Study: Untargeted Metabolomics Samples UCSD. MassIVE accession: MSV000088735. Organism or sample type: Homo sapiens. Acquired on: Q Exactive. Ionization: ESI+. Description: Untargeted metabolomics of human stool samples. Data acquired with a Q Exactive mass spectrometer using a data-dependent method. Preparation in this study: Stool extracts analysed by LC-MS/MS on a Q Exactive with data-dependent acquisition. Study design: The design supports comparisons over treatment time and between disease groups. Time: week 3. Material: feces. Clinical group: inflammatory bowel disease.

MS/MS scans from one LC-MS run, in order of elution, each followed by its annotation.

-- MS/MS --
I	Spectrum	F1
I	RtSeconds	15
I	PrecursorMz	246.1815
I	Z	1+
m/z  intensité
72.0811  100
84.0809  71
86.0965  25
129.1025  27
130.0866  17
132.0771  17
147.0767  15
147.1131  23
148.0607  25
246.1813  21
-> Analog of Lysyl-Isoleucine (CCC(C)C(NC(=O)C(N)CCCCN)C(=O)O); mass difference -14.0157, -CH2. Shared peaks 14, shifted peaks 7. Formula C11H23N3O3, [M+H]+. The formula is firmer than the structure.

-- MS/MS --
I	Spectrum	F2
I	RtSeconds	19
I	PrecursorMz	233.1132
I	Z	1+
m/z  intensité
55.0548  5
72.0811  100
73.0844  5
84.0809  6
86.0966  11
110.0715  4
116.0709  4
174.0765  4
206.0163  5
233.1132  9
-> C9H17N2O5+; most likely C9H16N2O5 as [M+H]+. No structure assigned. Estimated probability 0.97.

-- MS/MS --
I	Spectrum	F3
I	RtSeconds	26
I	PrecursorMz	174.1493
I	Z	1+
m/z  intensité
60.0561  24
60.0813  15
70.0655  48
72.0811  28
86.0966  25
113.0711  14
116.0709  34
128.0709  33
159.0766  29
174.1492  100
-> Main product ions: 116.0709 C5H10NO2+, 86.0966 C5H12N+, 72.0811 C4H10N+, 70.0655 C4H8N+. Composition C9H20NO2+; not identified further. Estimated probability 0.95.

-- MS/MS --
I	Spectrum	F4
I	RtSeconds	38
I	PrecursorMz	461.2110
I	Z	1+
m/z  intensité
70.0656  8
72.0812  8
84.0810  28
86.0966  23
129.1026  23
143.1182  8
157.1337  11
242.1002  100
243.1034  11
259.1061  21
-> Composition C18H34N2NaO10+; not identified further. Estimated probability 0.92.

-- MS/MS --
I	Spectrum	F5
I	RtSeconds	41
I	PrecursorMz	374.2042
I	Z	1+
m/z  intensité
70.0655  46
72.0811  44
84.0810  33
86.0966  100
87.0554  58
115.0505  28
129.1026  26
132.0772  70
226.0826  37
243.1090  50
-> C15H28N5O6+; most likely C15H27N5O6 as [M+H]+. No structure assigned. Estimated probability 0.98.
Candidates for C15H27N5O6 [M+H]+, with the chance of each: Asn-Gln-Ile, CCC(C)C(NC(=O)C(CCC(N)=O)NC(=O)C(N)CC(N)=O)C(=O)O (9%); Asn-Gln-Leu, CC(C)CC(NC(=O)C(CCC(N)=O)NC(=O)C(N)CC(N)=O)C(=O)O (7%); none of these (84%)

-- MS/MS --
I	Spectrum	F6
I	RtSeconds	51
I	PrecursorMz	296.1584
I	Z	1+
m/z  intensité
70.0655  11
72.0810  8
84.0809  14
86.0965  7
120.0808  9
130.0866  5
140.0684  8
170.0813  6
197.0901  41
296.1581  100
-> C12H23N3NaO4+; most likely C12H23N3O4 as [M+Na]+. No structure assigned. Estimated probability 0.92.

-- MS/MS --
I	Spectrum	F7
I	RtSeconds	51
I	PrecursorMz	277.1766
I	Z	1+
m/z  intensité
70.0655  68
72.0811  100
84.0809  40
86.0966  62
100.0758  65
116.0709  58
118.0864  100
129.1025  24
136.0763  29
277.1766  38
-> C12H25N2O5+; most likely C12H24N2O5 as [M+H]+. No structure assigned. Estimated probability 0.93.

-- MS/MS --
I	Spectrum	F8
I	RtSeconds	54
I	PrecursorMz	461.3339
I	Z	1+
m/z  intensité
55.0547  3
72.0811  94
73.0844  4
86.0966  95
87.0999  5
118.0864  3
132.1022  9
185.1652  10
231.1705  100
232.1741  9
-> Main product ions: 231.1705 C11H23N2O3+, 185.1652 C10H21N2O+, 132.1022 C6H14NO2+, 86.0966 C5H12N+, 72.0811 C4H10N+. Composition C22H45N4O6+; not identified further. Class: Carboxylic acids and derivatives. Estimated probability 0.98.

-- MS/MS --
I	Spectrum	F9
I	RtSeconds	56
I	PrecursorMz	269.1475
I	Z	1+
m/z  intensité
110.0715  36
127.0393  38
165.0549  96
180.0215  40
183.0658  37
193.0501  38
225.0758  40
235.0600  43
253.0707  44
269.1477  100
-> C11H22N2NaO4+; most likely C11H22N2O4 as [M+Na]+. No structure assigned. Another ion of the same compound would help confirm this. Estimated probability 0.93.

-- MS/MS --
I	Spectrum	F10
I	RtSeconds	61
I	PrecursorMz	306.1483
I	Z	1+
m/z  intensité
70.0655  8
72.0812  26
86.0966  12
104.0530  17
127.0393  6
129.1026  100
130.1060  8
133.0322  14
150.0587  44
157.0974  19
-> Fragment formulas: 150.0587 C5H12NO2S+, 129.1026 C6H13N2O+. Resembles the [M+H]+ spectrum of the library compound (CSCCC(NC(=O)C(N)C(C)C)C(=O)O, m/z 249.1267); the precursor differs by +C2H3NO. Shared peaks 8, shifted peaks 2. So [M+H]+ of C12H23N3O4S. The formula is firmer than the structure.

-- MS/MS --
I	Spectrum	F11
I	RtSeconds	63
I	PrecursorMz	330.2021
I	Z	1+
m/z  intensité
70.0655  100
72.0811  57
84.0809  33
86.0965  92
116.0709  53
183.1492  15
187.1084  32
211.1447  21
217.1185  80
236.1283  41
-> C15H28N3O5+; most likely C15H27N3O5 as [M+H]+. No structure assigned. Class: Carboxylic acids and derivatives. Estimated probability 0.97.

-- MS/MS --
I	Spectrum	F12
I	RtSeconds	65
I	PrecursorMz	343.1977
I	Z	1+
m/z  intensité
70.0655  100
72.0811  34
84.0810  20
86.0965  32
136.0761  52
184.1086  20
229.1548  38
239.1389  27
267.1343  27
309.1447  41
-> C15H27N4O5+; most likely C15H26N4O5 as [M+H]+. No structure assigned. Estimated probability 0.95.

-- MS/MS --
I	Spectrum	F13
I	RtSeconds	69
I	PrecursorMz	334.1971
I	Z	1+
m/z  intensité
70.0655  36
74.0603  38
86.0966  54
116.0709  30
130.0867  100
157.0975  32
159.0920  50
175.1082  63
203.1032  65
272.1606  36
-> Composition C14H28N3O6+; not identified further. Estimated probability 0.98.

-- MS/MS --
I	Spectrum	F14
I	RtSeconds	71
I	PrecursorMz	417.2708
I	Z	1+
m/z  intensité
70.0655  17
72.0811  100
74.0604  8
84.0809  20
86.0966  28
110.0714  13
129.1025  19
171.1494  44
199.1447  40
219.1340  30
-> C19H37N4O6+; most likely C19H36N4O6 as [M+H]+. No structure assigned. Estimated probability 0.94.
Candidates for C19H36N4O6 [M+H]+, with the chance of each: CCC(C)C(NC(=O)C(NC(=O)C(N)C(C)C)C(C)C)C(=O)NC(CO)C(=O)O (in silico) (8%); CC(C)CC(NC(=O)C(NC(=O)C(N)C(C)C)C(C)C)C(=O)NC(CO)C(=O)O (in silico) (3%); none of these (89%)

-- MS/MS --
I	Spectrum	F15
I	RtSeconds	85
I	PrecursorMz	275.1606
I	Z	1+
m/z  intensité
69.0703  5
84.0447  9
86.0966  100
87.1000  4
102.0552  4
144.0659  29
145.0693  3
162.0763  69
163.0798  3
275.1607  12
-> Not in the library, but it fragments like Leu-Glu (CC(C)CC(N)C(=O)NC(CCC(=O)O)C(=O)O) offset by +14.0157 = +CH2. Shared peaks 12, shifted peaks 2. Likely C12H22N2O5, observed as [M+H]+. Reads as one more CH2 (methylated form or homolog). The scaffold is a hypothesis.

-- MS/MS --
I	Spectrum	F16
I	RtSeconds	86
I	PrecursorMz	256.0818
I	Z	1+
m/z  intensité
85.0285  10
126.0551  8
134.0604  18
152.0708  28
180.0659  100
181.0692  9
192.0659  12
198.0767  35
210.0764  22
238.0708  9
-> C11H14NO6+; most likely C11H13NO6 as [M+H]+. No structure assigned. Estimated probability 0.98.

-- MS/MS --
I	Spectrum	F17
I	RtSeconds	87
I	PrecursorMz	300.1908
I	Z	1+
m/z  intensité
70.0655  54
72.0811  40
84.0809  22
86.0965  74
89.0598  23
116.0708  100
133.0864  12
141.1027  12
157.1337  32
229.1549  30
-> C14H26N3O4+; most likely C14H25N3O4 as [M+H]+. No structure assigned. Estimated probability 0.96.
Candidates for C14H25N3O4 [M+H]+, with the chance of each: Ala-Ile-Pro, CCC(C)C(NC(=O)C(C)N)C(=O)N1CCCC1C(=O)O (50%); Ala-Leu-Pro, CC(C)CC(NC(=O)C(C)N)C(=O)N1CCCC1C(=O)O (4%); Leu-Ala-Pro, CC(C)CC(N)C(=O)NC(C)C(=O)N1CCCC1C(=O)O (3%); none of these (43%)

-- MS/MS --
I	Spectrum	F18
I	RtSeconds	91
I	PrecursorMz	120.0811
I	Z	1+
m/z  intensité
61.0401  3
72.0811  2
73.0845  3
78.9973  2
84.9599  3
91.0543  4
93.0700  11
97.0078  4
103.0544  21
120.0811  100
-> Composition C8H10N+; not identified further. May be an in-source fragment. Estimated probability 0.92.

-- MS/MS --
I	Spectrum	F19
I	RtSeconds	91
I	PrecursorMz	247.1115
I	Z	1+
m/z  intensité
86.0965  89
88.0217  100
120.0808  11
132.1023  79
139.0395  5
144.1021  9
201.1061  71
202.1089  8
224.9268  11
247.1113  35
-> Peaks explained: 201.1061 C9H17N2OS+, 144.1021 C7H14NO2+, 132.1023 C6H14NO2+, 120.0808 C8H10N+, 88.0217 C3H6NS+, 86.0965 C5H12N+. C10H19N2O3S+; most likely C10H18N2O3S as [M+H]+. No structure assigned. Estimated probability 0.97.
Candidates for C10H18N2O3S [M+H]+, with the chance of each: 3-methyl-2-(1,3-thiazolidine-4-carbonylamino)pentanoic acid, CCC(C)C(NC(=O)C1CSCN1)C(=O)O (14%); 4-methyl-2-(1,3-thiazolidine-4-carbonylamino)pentanoic acid, CC(C)CC(NC(=O)C1CSCN1)C(=O)O (5%); none of these (81%)

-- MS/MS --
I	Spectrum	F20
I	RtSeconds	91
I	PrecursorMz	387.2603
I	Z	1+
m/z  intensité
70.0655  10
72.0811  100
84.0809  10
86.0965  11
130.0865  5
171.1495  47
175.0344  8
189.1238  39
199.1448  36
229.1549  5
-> Assigned ions: 199.1448 C10H19N2O2+, 189.1238 C8H17N2O3+, 171.1495 C9H19N2O+, 86.0965 C5H12N+, 84.0809 C5H10N+, 72.0811 C4H10N+. C18H35N4O5+; most likely C18H34N4O5 as [M+H]+. No structure assigned. Estimated probability 0.97.
Candidates for C18H34N4O5 [M+H]+, with the chance of each: CC(NC(=O)C(NC(=O)C(NC(=O)C(N)C(C)C)C(C)C)C(C)C)C(=O)O (in silico) (14%); none of these (86%)

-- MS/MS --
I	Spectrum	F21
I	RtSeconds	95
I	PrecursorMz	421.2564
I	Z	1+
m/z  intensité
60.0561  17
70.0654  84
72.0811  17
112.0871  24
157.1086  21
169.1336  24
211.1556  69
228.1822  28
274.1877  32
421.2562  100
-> C20H33N6O4+; most likely C20H32N6O4 as [M+H]+. No structure assigned. Class: Polypeptides. Estimated probability 0.98.
Candidates for C20H32N6O4 [M+H]+, with the chance of each: Arg-Val-Phe, CC(C)C(NC(=O)C(N)CCCN=C(N)N)C(=O)NC(Cc1ccccc1)C(=O)O (49%); none of these (51%)

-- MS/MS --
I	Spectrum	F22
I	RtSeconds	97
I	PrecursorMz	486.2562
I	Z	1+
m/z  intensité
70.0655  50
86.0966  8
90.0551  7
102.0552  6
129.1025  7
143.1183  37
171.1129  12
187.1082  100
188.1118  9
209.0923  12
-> C21H36N5O8+; most likely C21H35N5O8 as [M+H]+. No structure assigned. Estimated probability 0.99.

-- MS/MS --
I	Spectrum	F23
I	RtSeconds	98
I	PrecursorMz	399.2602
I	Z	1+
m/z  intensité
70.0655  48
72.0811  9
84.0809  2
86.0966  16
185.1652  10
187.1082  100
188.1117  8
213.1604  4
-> C19H35N4O5+; most likely C19H34N4O5 as [M+H]+. No structure assigned. Estimated probability 0.99.
Candidates for C19H34N4O5 [M+H]+, with the chance of each: CC(C)CC(N)C(=O)NC(C(=O)N1CCCC1C(=O)NC(C)C(=O)O)C(C)C (in silico) (6%); CCC(C)C(N)C(=O)NC(C(=O)N1CCCC1C(=O)NC(C)C(=O)O)C(C)C (in silico) (4%); CCC(C)C(NC(=O)C(N)C(C)C)C(=O)N1CCCC1C(=O)NC(C)C(=O)O (in silico) (4%); none of these (86%)

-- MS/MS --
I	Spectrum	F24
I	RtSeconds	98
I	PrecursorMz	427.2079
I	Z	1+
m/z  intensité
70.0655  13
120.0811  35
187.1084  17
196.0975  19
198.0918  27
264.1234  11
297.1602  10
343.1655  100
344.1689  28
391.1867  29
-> Peaks explained: 391.1867 C20H27N2O6+, 343.1655 C19H23N2O4+, 198.0918 C13H12NO+, 196.0975 C10H14NO3+, 187.1084 C8H15N2O3+, 120.0811 C8H10N+. C20H31N2O8+; most likely C20H30N2O8 as [M+H]+. No structure assigned. Class: Carboxylic acids and derivatives. Estimated probability 0.96.
Candidates for C20H30N2O8 [M+H]+, with the chance of each: CC(C)C(NC(=O)C(Cc1ccccc1)NCC(=O)C(O)C(O)C(O)CO)C(=O)O (in silico) (13%); none of these (87%)

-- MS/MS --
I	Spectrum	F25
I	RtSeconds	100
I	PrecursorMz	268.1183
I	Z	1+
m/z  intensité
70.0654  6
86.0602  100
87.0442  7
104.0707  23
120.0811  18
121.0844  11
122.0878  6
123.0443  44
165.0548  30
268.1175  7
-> C13H18NO5+; most likely C13H17NO5 as [M+H]+. No structure assigned. Class: Carboxylic acids and derivatives. Estimated probability 0.97.
Candidates for C13H17NO5 [M+H]+, with the chance of each: O=C(O)CCCNC(=O)CCc1ccc(O)c(O)c1 (in silico) (22%); none of these (78%)

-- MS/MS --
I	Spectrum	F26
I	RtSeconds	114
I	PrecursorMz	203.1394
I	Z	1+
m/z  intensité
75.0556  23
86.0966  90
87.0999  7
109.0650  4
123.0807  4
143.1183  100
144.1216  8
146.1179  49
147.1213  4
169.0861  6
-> Fragment formulas: 146.1179 C7H16NO2+, 143.1183 C7H15N2O+, 123.0807 C8H11O+, 109.0650 C7H9O+, 86.0966 C5H12N+, 75.0556 C2H7N2O+. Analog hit: Gly-Leu | CC(C)CC(NC(=O)CN)C(=O)O | [M+H]+ | delta +14.0157 | +CH2. 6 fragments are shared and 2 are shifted. Likely C9H18N2O3, observed as [M+H]+. Treat the relationship as a lead only.

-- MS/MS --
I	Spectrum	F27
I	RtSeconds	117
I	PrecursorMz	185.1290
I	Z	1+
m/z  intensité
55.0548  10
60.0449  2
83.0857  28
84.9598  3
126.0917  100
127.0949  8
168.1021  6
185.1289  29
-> Assigned ions: 168.1021 C9H14NO2+, 126.0917 C7H12NO+, 83.0857 C6H11+, 55.0548 C4H7+. Composition C9H17N2O2+; not identified further. Estimated probability 0.94.

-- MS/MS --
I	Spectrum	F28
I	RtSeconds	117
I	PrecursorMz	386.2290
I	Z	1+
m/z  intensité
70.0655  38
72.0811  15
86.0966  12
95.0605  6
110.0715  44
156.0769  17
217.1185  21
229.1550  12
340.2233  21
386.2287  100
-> Peaks explained: 340.2233 C17H30N3O4+, 110.0715 C5H8N3+, 70.0655 C4H8N+. C18H32N3O6+; most likely C18H31N3O6 as [M+H]+. No structure assigned. Estimated probability 0.84.

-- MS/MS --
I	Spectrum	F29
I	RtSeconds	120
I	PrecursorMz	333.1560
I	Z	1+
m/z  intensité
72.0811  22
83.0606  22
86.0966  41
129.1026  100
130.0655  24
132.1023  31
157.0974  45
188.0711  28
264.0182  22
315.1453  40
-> C16H21N4O4+; most likely C16H20N4O4 as [M+H]+. No structure assigned. Estimated probability 0.98.
Candidates for C16H20N4O4 [M+H]+, with the chance of each: Glutaminyl-tryptophan, NC(=O)CCC(N)C(=O)NC(Cc1c[nH]c2ccccc12)C(=O)O (48%); NC(=O)C(N)CCC(=O)NC(Cc1c[nH]c2ccccc12)C(=O)O (8%); none of these (44%)

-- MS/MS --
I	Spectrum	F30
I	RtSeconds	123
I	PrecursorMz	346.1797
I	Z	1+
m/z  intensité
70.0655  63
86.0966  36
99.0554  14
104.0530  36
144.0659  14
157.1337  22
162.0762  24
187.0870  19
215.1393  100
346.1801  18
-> Fragment formulas: 215.1393 C10H19N2O3+, 162.0762 C6H12NO4+, 157.1337 C8H17N2O+, 104.0530 C4H10NS+, 86.0966 C5H12N+, 70.0655 C4H8N+. C15H28N3O4S+; most likely C15H27N3O4S as [M+H]+. No structure assigned. Estimated probability 0.95.
Candidates for C15H27N3O4S [M+H]+, with the chance of each: Met-Pro-Val, CSCCC(N)C(=O)N1CCCC1C(=O)NC(C(=O)O)C(C)C (32%); none of these (68%)

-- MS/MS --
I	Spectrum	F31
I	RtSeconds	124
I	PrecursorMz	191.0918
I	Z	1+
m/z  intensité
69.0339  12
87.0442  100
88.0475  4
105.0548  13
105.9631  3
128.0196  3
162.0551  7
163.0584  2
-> C8H15O5+; most likely C8H14O5 as [M+H]+. No structure assigned. Estimated probability 0.95.
Candidates for C8H14O5 [M+H]+, with the chance of each: CC(O)CC(=O)OC(C)CC(=O)O (14%); none of these (86%)

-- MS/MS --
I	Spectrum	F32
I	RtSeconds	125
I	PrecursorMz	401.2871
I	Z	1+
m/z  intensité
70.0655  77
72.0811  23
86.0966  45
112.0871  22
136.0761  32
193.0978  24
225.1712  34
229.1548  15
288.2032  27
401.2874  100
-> Main product ions: 225.1712 C11H21N4O+, 136.0761 C8H10NO+, 86.0966 C5H12N+, 70.0655 C4H8N+. C18H37N6O4+; most likely C18H36N6O4 as [M+H]+. No structure assigned. Estimated probability 0.97.

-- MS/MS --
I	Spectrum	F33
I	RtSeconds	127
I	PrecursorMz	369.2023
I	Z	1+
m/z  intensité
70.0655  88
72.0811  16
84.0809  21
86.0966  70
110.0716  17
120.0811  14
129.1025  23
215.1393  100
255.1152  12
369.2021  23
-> Main product ions: 215.1393 C10H19N2O3+, 70.0655 C4H8N+. Ion formula probably C18H29N2O6+. Estimated probability 0.65.

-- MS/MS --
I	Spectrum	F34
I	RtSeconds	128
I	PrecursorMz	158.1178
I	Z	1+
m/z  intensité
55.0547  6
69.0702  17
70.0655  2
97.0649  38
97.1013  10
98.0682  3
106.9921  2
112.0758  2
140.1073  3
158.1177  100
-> Composition C8H16NO2+; not identified further. Estimated probability 1.00.

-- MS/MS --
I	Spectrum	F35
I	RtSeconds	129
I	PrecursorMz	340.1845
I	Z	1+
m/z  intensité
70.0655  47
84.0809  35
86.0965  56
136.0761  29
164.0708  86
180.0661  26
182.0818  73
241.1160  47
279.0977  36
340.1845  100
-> C14H27N3NaO5+; most likely C14H27N3O5 as [M+Na]+. No structure assigned. Estimated probability 0.91.

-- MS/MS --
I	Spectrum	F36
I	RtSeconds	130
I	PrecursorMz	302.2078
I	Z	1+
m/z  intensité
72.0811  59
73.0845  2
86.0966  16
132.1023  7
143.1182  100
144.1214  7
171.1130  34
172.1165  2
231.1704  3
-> Main product ions: 143.1182 C7H15N2O+, 132.1023 C6H14NO2+, 86.0966 C5H12N+, 72.0811 C4H10N+. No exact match. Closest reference: H-Leu-Ile-OH, CCC(C)C(NC(=O)C(N)CC(C)C)C(=O)O ([M+H]+ 245.1860), shifted by +57.0215 (+C2H3NO). (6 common, 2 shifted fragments) Likely C14H27N3O4, observed as [M+H]+. Treat the relationship as a lead only.

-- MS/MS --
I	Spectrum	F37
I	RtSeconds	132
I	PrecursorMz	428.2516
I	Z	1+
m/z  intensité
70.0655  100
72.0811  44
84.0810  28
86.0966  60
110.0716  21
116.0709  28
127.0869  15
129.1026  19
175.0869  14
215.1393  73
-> Fragments: 215.1393 C10H19N2O3+, 116.0709 C5H10NO2+, 86.0966 C5H12N+, 84.0810 C5H10N+, 72.0811 C4H10N+, 70.0655 C4H8N+. C19H34N5O6+; most likely C19H33N5O6 as [M+H]+. No structure assigned. Estimated probability 0.94.
Candidates for C19H33N5O6 [M+H]+, with the chance of each: CC(C)C(NC(=O)C1CCCN1C(=O)C(NC(=O)C(N)CC(N)=O)C(C)C)C(=O)O (in silico) (8%); CC(N)C(=O)NC(C)C(=O)NC(C)C(=O)N1CCCC1C(=O)NC(C(=O)O)C(C)C (5%); none of these (87%)

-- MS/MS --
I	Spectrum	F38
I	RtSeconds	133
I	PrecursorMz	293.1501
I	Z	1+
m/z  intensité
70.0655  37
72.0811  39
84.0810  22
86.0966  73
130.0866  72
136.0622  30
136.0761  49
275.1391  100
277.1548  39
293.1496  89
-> Fragment formulas: 275.1391 C15H19N2O3+, 136.0761 C8H10NO+, 130.0866 C6H12NO2+, 86.0966 C5H12N+, 72.0811 C4H10N+, 70.0655 C4H8N+. Composition C15H21N2O4+; not identified further. Estimated probability 0.99.
